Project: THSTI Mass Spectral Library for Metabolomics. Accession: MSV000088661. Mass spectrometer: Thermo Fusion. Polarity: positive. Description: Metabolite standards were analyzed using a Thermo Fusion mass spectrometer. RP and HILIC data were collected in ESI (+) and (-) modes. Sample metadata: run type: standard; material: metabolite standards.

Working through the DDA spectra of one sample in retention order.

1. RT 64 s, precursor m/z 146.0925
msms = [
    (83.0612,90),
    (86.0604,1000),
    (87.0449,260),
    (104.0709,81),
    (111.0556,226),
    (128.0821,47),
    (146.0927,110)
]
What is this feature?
[M+H]+ of 4-guanidinobutanoic acid (C5H11N3O2); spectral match. C(=O)(O)CCCN=C(N)N.
Peak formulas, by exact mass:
- 83.0612: C4H7N2+ (CH5NO2 lost)
- 86.0604: C4H8NO+ (CH4N2O lost)
- 87.0449: C4H7O2+ (CH5N3 lost)
- 104.0709: C4H10NO2+ (CH2N2 lost)
- 111.0556: C5H7N2O+ (H2O + NH3 lost)
- 128.0821: C5H10N3O+ (H2O lost)
- 146.0927: precursor

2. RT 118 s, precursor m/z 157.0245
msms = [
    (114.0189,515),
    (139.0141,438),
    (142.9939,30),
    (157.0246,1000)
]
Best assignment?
Likely formula C5H4N2O4 ([M+H]+, ion C5H5N2O4+). Confidence 0.97.
Chance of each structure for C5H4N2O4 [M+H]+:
- Orotic acid, O=C(O)c1cc(O)nc(O)n1 15%
- 2,4-dihydroxypyrimidine-5-carboxylic acid, O=C(O)c1c[nH]c(=O)[nH]c1=O 5%
- other 80%
Peak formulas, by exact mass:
- 114.0189: C4H4NO3+ (HNCO lost)
- 139.0141: C5H3N2O3+ (H2O lost)
- 157.0246: precursor

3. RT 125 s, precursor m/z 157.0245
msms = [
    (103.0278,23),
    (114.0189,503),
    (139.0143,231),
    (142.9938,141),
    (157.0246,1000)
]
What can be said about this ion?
Likely formula C5H4N2O4 ([M+H]+, ion C5H5N2O4+). Confidence 0.97.
Chance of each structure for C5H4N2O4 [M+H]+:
- Orotic acid, O=C(O)c1cc(O)nc(O)n1 15%
- 2,4-dihydroxypyrimidine-5-carboxylic acid, O=C(O)c1c[nH]c(=O)[nH]c1=O 5%
- other 80%
Peak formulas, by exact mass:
- 114.0189: C4H4NO3+ (HNCO lost)
- 139.0143: C5H3N2O3+ (H2O lost)
- 157.0246: precursor

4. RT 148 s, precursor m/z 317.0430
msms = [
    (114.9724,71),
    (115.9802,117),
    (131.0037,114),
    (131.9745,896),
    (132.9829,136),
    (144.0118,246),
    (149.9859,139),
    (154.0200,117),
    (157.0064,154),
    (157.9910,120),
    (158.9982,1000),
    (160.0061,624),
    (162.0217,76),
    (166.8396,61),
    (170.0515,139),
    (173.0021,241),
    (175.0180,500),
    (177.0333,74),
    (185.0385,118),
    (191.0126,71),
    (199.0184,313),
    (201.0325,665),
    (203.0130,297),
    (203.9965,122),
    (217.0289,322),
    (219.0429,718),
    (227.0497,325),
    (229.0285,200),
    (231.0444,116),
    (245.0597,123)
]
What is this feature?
Unknown.

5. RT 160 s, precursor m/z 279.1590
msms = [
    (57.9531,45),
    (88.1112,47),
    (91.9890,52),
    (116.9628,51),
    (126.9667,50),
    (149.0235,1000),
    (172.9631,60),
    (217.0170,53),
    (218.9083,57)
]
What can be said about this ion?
Likely formula C16H22O4 ([M+H]+, ion C16H23O4+). Likely class: Benzene and substituted derivatives. Confidence 0.95.
Chance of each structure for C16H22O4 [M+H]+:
- Diisobutyl phthalate, CC(C)COC(=O)c1ccccc1C(=O)OCC(C)C 30%
- Octyl hydrogen phthalate, CCCCCCCCOC(=O)c1ccccc1C(=O)O 6%
- Dibutyl phthalate, CCCCOC(=O)c1ccccc1C(=O)OCCCC 6%
- 2-Methyl butyl propyl phthalate, CCCOC(=O)c1ccccc1C(=O)OCC(C)CC 3%
- other 55%
Peak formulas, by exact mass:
- 149.0235: C8H5O3+

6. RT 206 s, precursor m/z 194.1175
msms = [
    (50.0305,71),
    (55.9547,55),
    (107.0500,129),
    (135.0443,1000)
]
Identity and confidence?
Composition C11H16NO2+; not identified further. Confidence 1.00.
Peak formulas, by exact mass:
- 107.0500: C7H7O+ (C4H9NO lost)
- 135.0443: C8H7O2+ (C3H9N lost)

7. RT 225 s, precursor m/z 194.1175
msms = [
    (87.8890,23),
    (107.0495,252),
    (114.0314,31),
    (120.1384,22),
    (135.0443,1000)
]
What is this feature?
Composition C11H16NO2+; not identified further. Confidence 0.99.
Peak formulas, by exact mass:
- 107.0495: C7H7O+ (C4H9NO lost)
- 135.0443: C8H7O2+ (C3H9N lost)

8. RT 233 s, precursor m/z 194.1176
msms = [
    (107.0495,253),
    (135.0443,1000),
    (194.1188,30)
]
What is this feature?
Composition C11H16NO2+; not identified further. Confidence 0.99.
Peak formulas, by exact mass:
- 107.0495: C7H7O+ (C4H9NO lost)
- 135.0443: C8H7O2+ (C3H9N lost)
- 194.1188: precursor

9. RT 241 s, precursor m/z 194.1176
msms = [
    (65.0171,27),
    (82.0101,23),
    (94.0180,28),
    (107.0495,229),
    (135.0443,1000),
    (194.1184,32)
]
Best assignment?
Composition C11H16NO2+; not identified further. Confidence 0.99.
Peak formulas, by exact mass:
- 107.0495: C7H7O+ (C4H9NO lost)
- 135.0443: C8H7O2+ (C3H9N lost)
- 194.1184: precursor

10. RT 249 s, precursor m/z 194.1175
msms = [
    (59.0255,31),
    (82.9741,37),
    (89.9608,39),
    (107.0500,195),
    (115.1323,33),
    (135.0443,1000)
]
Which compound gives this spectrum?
Composition C11H16NO2+; not identified further. Confidence 0.98.
Peak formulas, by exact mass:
- 107.0500: C7H7O+ (C4H9NO lost)
- 135.0443: C8H7O2+ (C3H9N lost)

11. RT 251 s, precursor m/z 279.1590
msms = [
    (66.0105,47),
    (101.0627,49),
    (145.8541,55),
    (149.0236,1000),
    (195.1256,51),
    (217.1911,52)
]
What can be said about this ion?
Likely formula C16H22O4 ([M+H]+, ion C16H23O4+). Likely class: Benzene and substituted derivatives. Confidence 0.95.
Chance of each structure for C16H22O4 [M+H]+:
- Diisobutyl phthalate, CC(C)COC(=O)c1ccccc1C(=O)OCC(C)C 30%
- Dibutyl phthalate, CCCCOC(=O)c1ccccc1C(=O)OCCCC 7%
- Octyl hydrogen phthalate, CCCCCCCCOC(=O)c1ccccc1C(=O)O 5%
- other 58%
Peak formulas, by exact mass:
- 149.0236: C8H5O3+

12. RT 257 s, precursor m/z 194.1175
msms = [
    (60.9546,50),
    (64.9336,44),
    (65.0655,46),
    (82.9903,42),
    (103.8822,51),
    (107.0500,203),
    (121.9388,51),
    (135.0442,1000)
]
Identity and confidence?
Composition C11H16NO2+; not identified further. Confidence 0.98.
Peak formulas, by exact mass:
- 107.0500: C7H7O+ (C4H9NO lost)
- 135.0442: C8H7O2+ (C3H9N lost)

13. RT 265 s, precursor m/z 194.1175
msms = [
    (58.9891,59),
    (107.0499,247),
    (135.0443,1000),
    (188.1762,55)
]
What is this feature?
Composition C11H16NO2+; not identified further. Confidence 1.00.
Peak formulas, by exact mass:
- 107.0499: C7H7O+ (C4H9NO lost)
- 135.0443: C8H7O2+ (C3H9N lost)

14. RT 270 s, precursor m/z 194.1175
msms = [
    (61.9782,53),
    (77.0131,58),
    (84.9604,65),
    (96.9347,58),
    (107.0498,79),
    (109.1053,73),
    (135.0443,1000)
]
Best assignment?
Composition C11H16NO2+; not identified further. Confidence 0.99.
Peak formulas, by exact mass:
- 107.0498: C7H7O+ (C4H9NO lost)
- 135.0443: C8H7O2+ (C3H9N lost)

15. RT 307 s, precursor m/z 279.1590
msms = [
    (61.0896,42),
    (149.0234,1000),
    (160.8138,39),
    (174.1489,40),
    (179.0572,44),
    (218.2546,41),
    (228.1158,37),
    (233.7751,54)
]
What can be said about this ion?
Likely formula C16H22O4 ([M+H]+, ion C16H23O4+). Likely class: Benzene and substituted derivatives. Confidence 0.95.
Chance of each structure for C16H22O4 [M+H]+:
- Dibutyl phthalate, CCCCOC(=O)c1ccccc1C(=O)OCCCC 34%
- Diisobutyl phthalate, CC(C)COC(=O)c1ccccc1C(=O)OCC(C)C 7%
- Octyl hydrogen phthalate, CCCCCCCCOC(=O)c1ccccc1C(=O)O 6%
- other 53%
Peak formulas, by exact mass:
- 149.0234: C8H5O3+

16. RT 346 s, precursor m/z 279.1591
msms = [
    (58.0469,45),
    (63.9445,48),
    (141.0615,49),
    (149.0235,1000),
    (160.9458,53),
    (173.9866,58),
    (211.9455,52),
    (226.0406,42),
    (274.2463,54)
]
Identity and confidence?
Likely formula C16H22O4 ([M+H]+, ion C16H23O4+). Likely class: Benzene and substituted derivatives. Confidence 0.94.
Chance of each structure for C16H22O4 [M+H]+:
- Diisobutyl phthalate, CC(C)COC(=O)c1ccccc1C(=O)OCC(C)C 30%
- Dibutyl phthalate, CCCCOC(=O)c1ccccc1C(=O)OCCCC 7%
- Octyl hydrogen phthalate, CCCCCCCCOC(=O)c1ccccc1C(=O)O 6%
- other 57%
Peak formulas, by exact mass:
- 149.0235: C8H5O3+

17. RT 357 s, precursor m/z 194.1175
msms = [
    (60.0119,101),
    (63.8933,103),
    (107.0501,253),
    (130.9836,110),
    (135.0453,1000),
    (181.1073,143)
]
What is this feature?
Composition C11H16NO2+; not identified further. Confidence 0.97.
Peak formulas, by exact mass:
- 107.0501: C7H7O+ (C4H9NO lost)
- 135.0453: C8H7O2+ (C3H9N lost)

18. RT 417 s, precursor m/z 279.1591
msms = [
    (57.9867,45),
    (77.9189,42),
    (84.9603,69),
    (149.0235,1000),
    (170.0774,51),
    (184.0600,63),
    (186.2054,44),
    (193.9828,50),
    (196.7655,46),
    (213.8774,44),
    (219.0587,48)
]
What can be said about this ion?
Likely formula C16H22O4 ([M+H]+, ion C16H23O4+). Likely class: Benzene and substituted derivatives. Confidence 0.91.
Chance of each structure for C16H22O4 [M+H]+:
- Diisobutyl phthalate, CC(C)COC(=O)c1ccccc1C(=O)OCC(C)C 30%
- Dibutyl phthalate, CCCCOC(=O)c1ccccc1C(=O)OCCCC 6%
- Octyl hydrogen phthalate, CCCCCCCCOC(=O)c1ccccc1C(=O)O 5%
- other 59%
Peak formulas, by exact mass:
- 149.0235: C8H5O3+
